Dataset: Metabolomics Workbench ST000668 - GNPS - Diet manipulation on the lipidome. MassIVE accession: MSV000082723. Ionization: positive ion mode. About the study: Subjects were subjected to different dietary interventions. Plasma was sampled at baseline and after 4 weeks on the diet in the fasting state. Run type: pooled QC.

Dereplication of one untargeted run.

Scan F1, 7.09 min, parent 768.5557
Large (> 20 %): 627.5352 [C41H71O4+] | Small (≤ 20 %): 184.0732 [C5H15NO4P+], 341.3053 [C21H41O3+]
Assignment: The ion is C43H79NO8P+. Class: Glycerophospholipids. (p = 0.96)

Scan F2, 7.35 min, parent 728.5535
Large (> 20 %): 337.2741 [C21H37O3+], 599.5033 [C39H67O4+], 606.3192, 728.5607 [C41H79NO7P+ (precursor)] | Small (≤ 20 %): 279.1135, 280.1168, 307.2985, 335.2585, 339.2895 [C21H39O3+], 369.3530, 390.2762, 392.2920, 460.2883, 462.2974, 550.2602, 587.5419 [C39H71O3+], 617.5153, 623.5037, 634.5411, 641.5150, 658.5427
Assignment: Ion C41H79NO7P+, likely [M+H]+ of C41H78NO7P; structure open. Class: Glycerophospholipids. (p = 0.96)

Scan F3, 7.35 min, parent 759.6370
Large (> 20 %): 184.0735 [C5H15NO4P+], 759.6346 [C43H88N2O6P+ (precursor)] | Small (≤ 20 %): 124.9997, 741.6290 [C43H86N2O5P+], 746.6052, 757.2046
Assignment: sphingomyelin; SM 38:1;O2; C43H87N2O6P; [M+H]+. Sum composition; the individual chains are not resolved.

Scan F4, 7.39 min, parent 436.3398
Large (> 20 %): 149.0226 [C8H5O3+], 391.2862 [C24H39O4+] | Small (≤ 20 %): 57.0713, 71.0870, 121.0274, 167.0299, 167.0472, 209.0793, 279.1613
Assignment: Ion C26H46NO4+, likely [M+NH4]+ of C26H42O4; structure open. Class: Benzene and substituted derivatives. (p = 0.93)

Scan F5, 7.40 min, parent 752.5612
Large (> 20 %): 361.2734 [C23H37O3+], 752.5562 [C43H79NO7P+ (precursor)] | Small (≤ 20 %): 203.1782, 269.2252, 294.3137, 307.2984 [C21H39O+], 392.2917, 466.3279, 484.2812 [C25H43NO6P+], 611.5380 [C41H71O3+], 734.5452 [C43H77NO6P+], 750.1454
Assignment: The ion is C43H79NO7P+. Class: Glycerophospholipids. (p = 0.99)

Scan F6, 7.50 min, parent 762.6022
Large (> 20 %): 184.0726 [C5H15NO4P+], 762.5970 [C42H85NO8P+ (precursor)] | Small (≤ 20 %): 124.9994, 184.9598, 510.3543, 760.1582
Assignment: [M+H]+ of PC 34:0, C42H84NO8P (rule-based lipid annotation).

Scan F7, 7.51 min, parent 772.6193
Large (> 20 %): 184.0728 [C5H15NO4P+], 746.6031 [C42H85NO7P+], 772.6191 [C44H87NO7P+ (precursor)] | Small (≤ 20 %): 605.5480 [C39H73O4+], 631.5635
Assignment: Level 3: PC O-36:2 | C44H86NO7P | [M+H]+.

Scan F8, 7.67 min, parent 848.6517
Large (> 20 %): 834.6277, 848.6503 [C50H91NO7P+ (precursor)] | Small (≤ 20 %): 184.0721 [C5H15NO4P+], 651.5302, 651.5825, 775.5241, 775.5767, 789.6161, 790.6192 [C48H87O6P+•], 845.9285
Assignment: [M+H]+ of PC O-42:6, C50H90NO7P (rule-based lipid annotation). Only the total of carbons and double bonds is known.
